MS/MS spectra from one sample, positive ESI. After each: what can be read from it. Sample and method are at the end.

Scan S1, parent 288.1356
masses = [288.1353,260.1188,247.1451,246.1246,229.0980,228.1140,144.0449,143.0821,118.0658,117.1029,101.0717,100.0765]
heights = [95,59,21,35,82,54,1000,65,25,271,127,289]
ann = ["precursor","","","","C13H13N2O2+ (C2H5NO lost)","C13H14N3O+ (C2H4O2 lost)","C9H6NO+","C6H11N2O2+","","C5H13N2O+","C4H9N2O+","C5H10NO+"]
Result: Composition C15H18N3O3+; not identified further. Class: Indoles and derivatives. RT = 234 s

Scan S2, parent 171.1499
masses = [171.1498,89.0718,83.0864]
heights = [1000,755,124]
ann = ["precursor","C3H9N2O+ (C6H10 lost)","C6H11+ (C3H8N2O lost)"]
Result: Likely formula C9H18N2O ([M+H]+, ion C9H19N2O+). RT = 238 s.
Possible structures for C9H18N2O [M+H]+ (probability): 3-Cyclohexyl-1,1-dimethylurea, CN(C)C(=O)NC1CCCCC1: 10%; 1-Cyclohexyl-3-ethylurea, CCNC(=O)NC1CCCCC1: 3%; something else: 87%

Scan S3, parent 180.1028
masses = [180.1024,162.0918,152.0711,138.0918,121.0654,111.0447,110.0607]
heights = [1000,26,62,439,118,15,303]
ann = ["precursor","C10H12NO+ (H2O lost)","C8H10NO2+ (C2H4 lost)","C8H12NO+ (C2H2O lost)","","C6H7O2+ (C4H7N lost)","C6H8NO+ (C4H6O lost)"]
Result: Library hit: phenacetin; C10H13NO2; [M+H]+; CCOc1ccc(NC(C)=O)cc1. Alternative with the same formula: propham (CC(C)OC(=O)Nc1ccccc1). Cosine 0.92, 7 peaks. RT = 239 s

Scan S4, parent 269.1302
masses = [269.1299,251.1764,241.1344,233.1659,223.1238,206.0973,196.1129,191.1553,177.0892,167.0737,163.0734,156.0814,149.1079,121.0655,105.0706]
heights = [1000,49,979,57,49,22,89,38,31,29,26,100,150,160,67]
ann = ["precursor","","C15H17N2O+ (CO lost)","","C15H15N2+ (CH2O2 lost)","","C14H14N+ (C2H3NO2 lost)","","","","","C11H10N+","C9H13N2+","C8H9O+","C8H9+"]
Result: Likely formula C16H16N2O2 ([M+H]+, ion C16H17N2O2+). RT = 237 s.
Possible structures for C16H16N2O2 [M+H]+ (probability): 1-butyl-9H-pyrido[3,4-b]indole-3-carboxylic acid, CCCCc1nc(C(=O)O)cc2c1[nH]c1ccccc12: 35%; CC(C)Cc1nc(C(=O)O)cc2c1[nH]c1ccccc12 (in silico): 12%; something else: 53%

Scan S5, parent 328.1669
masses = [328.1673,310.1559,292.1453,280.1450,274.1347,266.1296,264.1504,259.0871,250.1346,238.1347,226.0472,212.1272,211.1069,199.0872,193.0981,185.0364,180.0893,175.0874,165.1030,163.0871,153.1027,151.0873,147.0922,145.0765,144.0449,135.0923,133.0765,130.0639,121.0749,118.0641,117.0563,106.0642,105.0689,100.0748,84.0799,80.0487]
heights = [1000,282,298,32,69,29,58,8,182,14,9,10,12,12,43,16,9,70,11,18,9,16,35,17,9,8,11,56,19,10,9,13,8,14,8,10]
ann = ["precursor","C18H20N3O2+ (H2O lost)","C18H18N3O+ (2 H2O lost)","C17H18N3O+ (CH4O2 lost)","C18H16N3+ (3 H2O lost)","C16H16N3O+ (C2H6O2 lost)","C17H18N3+ (CH2O2 + H2O lost)","","C16H16N3+ (C2H6O3 lost)","C15H16N3+ (C3H6O3 lost)","","","","","C10H13N2O2+","","","C10H11N2O+","","C9H11N2O+","","C8H11N2O+","C9H11N2+","C9H9N2+","","","","","","","","","","","",""]
Result: Likely formula C18H21N3O3 ([M+H]+, ion C18H22N3O3+). RT = 232 s

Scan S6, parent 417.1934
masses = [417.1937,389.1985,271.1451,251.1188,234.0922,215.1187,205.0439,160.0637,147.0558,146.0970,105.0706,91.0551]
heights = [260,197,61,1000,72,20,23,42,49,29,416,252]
ann = ["precursor","C23H25N4O2+ (CO lost)","C16H19N2O2+","C16H15N2O+","C16H12NO+","","","","C8H7N2O+","","C8H9+","C7H7+"]
Result: Composition C24H25N4O3+; not identified further. RT = 240 s

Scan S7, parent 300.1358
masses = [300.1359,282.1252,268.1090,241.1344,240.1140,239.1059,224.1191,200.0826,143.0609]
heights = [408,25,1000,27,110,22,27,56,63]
ann = ["precursor","","C15H14N3O2+ (CH4O lost)","","C14H14N3O+ (C2H4O2 lost)","","","C11H10N3O+","C9H7N2+"]
Result: Likely formula C16H17N3O3 ([M+H]+, ion C16H18N3O3+). RT = 240 s

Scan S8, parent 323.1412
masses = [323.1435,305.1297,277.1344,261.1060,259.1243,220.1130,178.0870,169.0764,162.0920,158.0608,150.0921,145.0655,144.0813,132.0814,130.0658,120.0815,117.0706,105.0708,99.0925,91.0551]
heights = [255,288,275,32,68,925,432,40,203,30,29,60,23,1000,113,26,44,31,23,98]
ann = ["precursor","C19H17N2O2+ (H2O lost)","C18H17N2O+ (CH2O2 lost)","","C18H15N2+ (CH2O2 + H2O lost)","C16H14N+","C10H12NO2+","","C10H12NO+","","","C10H9O+","","C9H10N+","C9H8N+","","C9H9+","","","C7H7+"]
Result: Likely formula C19H18N2O3 ([M+H]+, ion C19H19N2O3+). RT = 241 s.
Possible structures for C19H18N2O3 [M+H]+ (probability): O=C(CNC(Cc1ccccc1)C(=O)O)c1c[nH]c2ccccc12 (in silico): 19%; something else: 81%

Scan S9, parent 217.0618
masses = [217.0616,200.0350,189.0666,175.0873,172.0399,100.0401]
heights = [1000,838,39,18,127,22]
ann = ["precursor","C11H6NO3+ (NH3 lost)","C10H9N2O2+ (CO lost)","","C10H6NO2+ (CH3NO lost)",""]
Result: Composition C11H9N2O3+; not identified further. RT = 235 s

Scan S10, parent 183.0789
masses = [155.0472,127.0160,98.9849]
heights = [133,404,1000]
ann = ["C4H12O4P+ (C2H4 lost)","C2H8O4P+ (C4H8 lost)","H4O4P+ (C6H12 lost)"]
Result: Triethyl phosphate, CCOP(=O)(OCC)OCC; C6H15O4P, [M+H]+. No standard was run. RT = 232 s.
Possible structures for C6H15O4P [M+H]+ (probability): Triethyl phosphate, CCOP(=O)(OCC)OCC: 98%; something else: 2%

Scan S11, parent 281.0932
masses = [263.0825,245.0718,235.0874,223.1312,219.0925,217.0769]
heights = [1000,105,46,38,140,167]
ann = ["C16H11N2O2+ (H2O lost)","C16H9N2O+ (2 H2O lost)","C15H11N2O+ (CH2O2 lost)","","C15H11N2+ (CH2O3 lost)","C15H9N2+ (CH2O2 + H2O lost)"]
Result: Likely formula C16H12N2O3 ([M+H]+, ion C16H13N2O3+). RT = 238 s

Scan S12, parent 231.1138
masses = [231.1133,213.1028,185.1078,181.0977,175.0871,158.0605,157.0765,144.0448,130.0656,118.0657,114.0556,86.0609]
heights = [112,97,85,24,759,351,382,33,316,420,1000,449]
ann = ["precursor","C13H13N2O+ (H2O lost)","C12H13N2+ (CH2O2 lost)","","C10H11N2O+ (C3H4O lost)","C10H8NO+ (C3H7NO lost)","C10H9N2+ (C3H6O2 lost)","","C9H8N+","C8H8N+","C5H8NO2+","C4H8NO+"]
Result: Composition C13H15N2O2+; not identified further. Class: Indoles and derivatives. RT = 233 s

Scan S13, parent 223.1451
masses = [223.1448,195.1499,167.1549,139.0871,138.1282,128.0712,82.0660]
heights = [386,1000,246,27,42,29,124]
ann = ["precursor","C11H19N2O+ (CO lost)","C10H19N2+ (C2O2 lost)","","C9H16N+ (C3H3NO2 lost)","","C5H8N+"]
Result: Composition C12H19N2O2+; not identified further. Class: Carboxylic acids and derivatives. RT = 242 s

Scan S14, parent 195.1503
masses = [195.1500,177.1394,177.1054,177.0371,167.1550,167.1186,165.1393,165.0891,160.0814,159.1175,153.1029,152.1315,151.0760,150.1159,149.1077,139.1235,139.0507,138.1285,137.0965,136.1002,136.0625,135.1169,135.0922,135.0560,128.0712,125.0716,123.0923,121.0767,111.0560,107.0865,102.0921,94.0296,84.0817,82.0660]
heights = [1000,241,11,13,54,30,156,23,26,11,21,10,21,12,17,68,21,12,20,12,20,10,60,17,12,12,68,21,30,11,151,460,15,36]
ann = ["precursor","C11H17N2+ (H2O lost)","","","C10H19N2+ (CO lost)","C9H15N2O+ (C2H4 lost)","C10H17N2+ (CH2O lost)","","","","C8H13N2O+ (C3H6 lost)","","","","","C8H15N2+ (C3H4O lost)","","","C9H13O+ (C2H6N2 lost)","","","","C8H11N2+ (C3H8O lost)","","","","C7H11N2+ (C4H8O lost)","C7H9N2+ (C4H10O lost)","C5H7N2O+ (C6H12 lost)","","C5H12NO+ (C6H7N lost)","C5H4NO+","","C5H8N+"]
Result: Best ion formula, uncertain: C11H19N2O+. RT = 242 s

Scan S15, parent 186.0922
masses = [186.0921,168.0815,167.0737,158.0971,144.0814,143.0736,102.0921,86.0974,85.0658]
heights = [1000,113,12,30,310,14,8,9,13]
ann = ["precursor","C12H10N+ (H2O lost)","","C11H12N+ (CO lost)","C10H10N+ (C2H2O lost)","","","",""]
Result: Likely formula C12H11NO ([M+H]+, ion C12H12NO+). Class: Indoles and derivatives. RT = 237 s

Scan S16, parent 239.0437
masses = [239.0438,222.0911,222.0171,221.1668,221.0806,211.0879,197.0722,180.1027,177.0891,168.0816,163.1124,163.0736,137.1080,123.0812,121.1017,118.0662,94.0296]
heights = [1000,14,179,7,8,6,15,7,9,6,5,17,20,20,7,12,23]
ann = ["precursor","","","","","","","","","","","","","","","C8H8N+","C5H4NO+"]
Result: Composition C11H8N2NaO3+; not identified further. This ion alone may not settle the call. RT = 235 s

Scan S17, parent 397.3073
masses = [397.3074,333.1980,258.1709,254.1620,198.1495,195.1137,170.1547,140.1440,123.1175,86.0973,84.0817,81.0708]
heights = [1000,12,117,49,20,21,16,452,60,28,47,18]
ann = ["precursor","","C13H24NO4+","","C11H20NO2+","C10H15N2O2+","","C9H18N+","C9H15+","C5H12N+","C5H10N+","C6H9+"]
Result: Likely formula C22H40N2O4 ([M+H]+, ion C22H41N2O4+). Class: Fatty Acyls. RT = 231 s.
Possible structures for C22H40N2O4 [M+H]+ (probability): bis(2,2,6,6-tetramethylpiperidin-4-yl) butanedioate, CC1(C)CC(OC(=O)CCC(=O)OC2CC(C)(C)NC(C)(C)C2)CC(C)(C)N1: 30%; CC(C(=O)OC1CC(C)(C)NC(C)(C)C1)C(=O)OC1CC(C)(C)NC(C)(C)C1: 13%; bis(3,3,5,5-tetramethylpiperidin-4-yl) butanedioate, CC1(C)CNCC(C)(C)C1OC(=O)CCC(=O)OC1C(C)(C)CNCC1(C)C: 7%; CC1(C)CC(OC(=O)C(CC(=O)O)C2CC(C)(C)NC(C)(C)C2)CC(C)(C)N1: 6%; something else: 44%

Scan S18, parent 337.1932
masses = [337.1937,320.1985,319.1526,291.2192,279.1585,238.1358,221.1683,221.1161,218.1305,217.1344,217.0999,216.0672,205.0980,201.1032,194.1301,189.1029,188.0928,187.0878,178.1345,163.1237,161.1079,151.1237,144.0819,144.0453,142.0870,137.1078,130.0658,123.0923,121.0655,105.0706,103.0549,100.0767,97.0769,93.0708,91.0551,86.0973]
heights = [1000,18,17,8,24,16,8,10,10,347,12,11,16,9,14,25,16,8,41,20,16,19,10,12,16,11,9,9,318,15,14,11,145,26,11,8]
ann = ["precursor","","","","","","","","","C13H17N2O+","","","C11H13N2O2+","","","C11H13N2O+","","","","C10H15N2+","C10H13N2+","C9H15N2+","","","C7H12NO2+","","","","C8H9O+","C8H9+","C8H7+","","C5H9N2+","C7H9+","",""]
Result: Composition C21H25N2O2+; not identified further. RT = 231 s

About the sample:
The study covers: Epicoccum, Bacillus
Mass spectrometer: Q Exactive
Study design: Crude extracts of fungal and bacterial strains isolated from citrus trees under high citrus greening (HLB) pressure were profiled by LC-MS. All strains inhibited Liberibacter crescens in vitro. The design has no replicated comparison groups.
Preparation in this study: Crude extracts of 1 L cultures grown for 1 week; analysed on a Q Exactive mass spectrometer.
Sample metadata: time: 1 week; material: crude extract of culture
Data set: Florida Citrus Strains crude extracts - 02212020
